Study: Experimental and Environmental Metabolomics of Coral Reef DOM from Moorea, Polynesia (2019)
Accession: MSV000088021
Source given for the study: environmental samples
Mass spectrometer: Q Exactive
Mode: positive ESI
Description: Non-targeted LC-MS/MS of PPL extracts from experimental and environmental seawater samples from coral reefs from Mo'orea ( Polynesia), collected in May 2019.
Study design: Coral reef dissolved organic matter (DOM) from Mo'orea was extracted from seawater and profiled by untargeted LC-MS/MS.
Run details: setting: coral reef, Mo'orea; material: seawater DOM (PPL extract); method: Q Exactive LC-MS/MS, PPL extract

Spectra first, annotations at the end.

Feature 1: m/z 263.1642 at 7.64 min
over 20%:
263.164 [C16H23O3+ (precursor)]
5 to 20%:
119.086 [C9H11+]	133.101 [C10H13+]	135.081 [C9H11O+]	147.080 [C10H11O+]	157.101 [C12H13+]	159.117 [C12H15+]	161.096 [C11H13O+]	185.132 [C14H17+ (loss of C2H6O3)]	189.091 [C12H13O2+ (loss of C4H10O)]	203.143 [C14H19O+ (loss of C2H4O2)]	207.102 [C12H15O3+ (loss of C4H8)]	245.117	245.154 [C16H21O2+ (loss of H2O)]
up to 5%:
81.070 [C6H9+]	95.049 [C6H7O+]	105.070 [C8H9+]	107.086 [C8H11+]	143.086 [C11H11+]	145.101 [C11H13+]	163.076	203.107
Feature 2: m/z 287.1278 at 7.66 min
over 20%:
133.065 [C9H9O+]	217.086 [C13H13O3+ (loss of C4H6O)]	287.128 [C17H19O4+ (precursor)]
5 to 20%:
97.028 [C5H5O2+]	105.070 [C8H9+]	145.065 [C10H9O+]	154.062 [C8H10O3+•]	157.065 [C11H9O+]	161.060 [C10H9O2+]	171.080 [C12H11O+]	177.091 [C11H13O2+]	189.091 [C12H13O2+ (loss of C5H6O2)]	199.075 [C13H11O2+ (loss of C4H8O2)]
up to 5%:
81.070	93.070 [C7H9+]	107.049 [C7H7O+]	107.086	139.039 [C7H7O3+]	147.081	149.096	168.139	173.060
Feature 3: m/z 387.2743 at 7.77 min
over 20%:
79.054 [C6H7+]	81.070 [C6H9+]	85.101 [C6H13+]	93.070 [C7H9+]	95.049 [C6H7O+]	95.086 [C7H11+]	105.070 [C8H9+]	107.086 [C8H11+]	109.101 [C8H13+]	113.096 [C7H13O+]	119.086 [C9H11+]	121.101 [C9H13+]	131.086 [C10H11+]	133.101 [C10H13+]	139.112 [C9H15O+]	145.101 [C11H13+]	147.117 [C11H15+]	149.096 [C10H13O+]	165.128 [C11H17O+]	277.216 [C18H29O2+]	284.258	295.227 [C18H31O3+ (loss of C3H8O3)]
Feature 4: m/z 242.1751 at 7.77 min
over 20%:
81.070 [C6H9+]	123.117 [C9H15+]	147.117 [C11H15+ (loss of C2H9NO3)]	149.060	165.127 [C11H17O+ (loss of C2H7NO2)]	175.112 [C12H15O+ (loss of CH9NO2)]	182.154 [C11H20NO+ (loss of C2H4O2)]	193.122 [C12H17O2+ (loss of CH7NO)]	210.149 [C12H20NO2+ (loss of CH4O)]
5 to 20%:
91.054 [C7H7+]	93.070 [C7H9+]	95.086 [C7H11+]	105.034 [C7H5O+]	105.070 [C8H9+]	107.085 [C8H11+]	119.086 [C9H11+]	121.101 [C9H13+]	133.101 [C10H13+]	157.101 [C12H13+ (loss of CH11NO3)]	211.133 [C12H19O3+ (loss of CH5N)]
up to 5%:
97.065 [C6H9O+]	197.154 [C12H21O2+ (loss of CH3NO)]
Feature 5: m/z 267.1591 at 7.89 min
over 20%:
93.070 [C7H9+]	97.065 [C6H9O+]	151.076 [C9H11O2+]	189.127 [C13H17O+ (loss of C2H6O3)]	193.122 [C12H17O2+ (loss of C3H6O2)]	207.138 [C13H19O2+ (loss of C2H4O2)]	217.122 [C14H17O2+ (loss of CH6O2)]	235.133 [C14H19O3+ (loss of CH4O)]	249.149 [C15H21O3+ (loss of H2O)]	267.160 [C15H23O4+ (precursor)]
5 to 20%:
95.086 [C7H11+]	107.086 [C8H11+]	109.065 [C7H9O+]	119.086 [C9H11+]	123.081 [C8H11O+]	133.101 [C10H13+]	139.075 [C8H11O2+]	151.112 [C10H15O+]	161.096 [C11H13O+]	161.132 [C12H17+]	175.112 [C12H15O+ (loss of C3H8O3)]	231.138 [C15H19O2+ (loss of 2 H2O)]
Feature 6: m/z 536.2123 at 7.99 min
over 20%:
149.023 [C8H5O3+]	207.065 [C11H11O4+]	265.107 [C14H17O5+]	295.118 [C15H19O6+]
5 to 20%:
89.060 [C4H9O2+]	189.055 [C11H9O3+]	193.050 [C10H9O4+]
up to 5%:
161.060 [C10H9O2+]	192.138	251.091
Feature 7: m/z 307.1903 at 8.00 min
over 20%:
81.070 [C6H9+]	95.086 [C7H11+]	107.049 [C7H7O+]	107.086 [C8H11+]	109.065 [C7H9O+]	109.101 [C8H13+]	119.086 [C9H11+]	133.065 [C9H9O+]	145.101 [C11H13+]	151.076 [C9H11O2+]	175.112 [C12H15O+]	271.170 [C18H23O2+ (loss of 2 H2O)]	289.181 [C18H25O3+ (loss of H2O)]	307.191 [C18H27O4+ (precursor)]
5 to 20%:
93.070 [C7H9+]	105.070 [C8H9+]	121.101 [C9H13+]	133.101 [C10H13+]	135.080 [C9H11O+]	159.117 [C12H15+]	187.112 [C13H15O+]	229.122
Feature 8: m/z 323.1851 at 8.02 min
over 20%:
81.070 [C6H9+]	93.070 [C7H9+]	95.086 [C7H11+]	105.070 [C8H9+]	107.086 [C8H11+]	109.065 [C7H9O+]	119.086 [C9H11+]	121.101 [C9H13+]	123.080 [C8H11O+]	131.086 [C10H11+]	133.101 [C10H13+]	145.101 [C11H13+]	157.101 [C12H13+]	159.117 [C12H15+]	171.117 [C13H15+]	185.133 [C14H17+]	227.143 [C16H19O+ (loss of C2H8O4)]	245.154 [C16H21O2+ (loss of C2H6O3)]	259.170 [C17H23O2+ (loss of CH2O2 + H2O)]	287.165 [C18H23O3+ (loss of 2 H2O)]	305.176 [C18H25O4+ (loss of H2O)]	323.184 [C18H27O5+ (precursor)]

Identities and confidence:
1 (263.1642): Level 3: related to the [M+H-H2O]+ ion of artemisinin, CC1CCC2C(C)C(=O)OC3OC4(C)CCC1C32OO4, with +CH2 -O (-1.9793 Da). (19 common, 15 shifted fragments) Ion formula C16H23O3+. The formula is firmer than the structure.
2 (287.1278): Composition C17H19O4+; not identified further.
3 (387.2743): Composition C21H39O6+; not identified further.
4 (242.1751): Composition C13H24NO3+; not identified further. Likely class: Fatty Acyls.
5 (267.1591): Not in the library, but it fragments like Methyl jasmonate (CCC=CCC1C(=O)CCC1CC(=O)OC) offset by +42.0106 = +C2H2O. (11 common, 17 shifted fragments) So [M+H]+ of C15H22O4. The link is tentative.
6 (536.2123): Ion C26H34NO11+, likely [M+NH4]+ of C26H30O11; structure open.
7 (307.1903): Level 3: related to the [M+H-H2O]+ ion of 12,15-dihydroxy-7-methyl-8-oxabicyclo[11.3.0]hexadeca-2,10-dien-9-one, CC1CCCC=CC2CC(O)CC2C(O)C=CC(=O)O1, with +C2H4O (+44.0262 Da). 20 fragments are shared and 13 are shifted. That gives C18H27O4+. The scaffold is a hypothesis.
8 (323.1851): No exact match. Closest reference: Verrucarol, CC1=CC2OC3CC(O)C(C)(C2(CO)CC1)C31CO1 ([M+H]+ 267.1591), shifted by +56.0262 (+C3H4O). (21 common, 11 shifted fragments) That gives C18H26O5 ([M+H]+). The link is tentative.
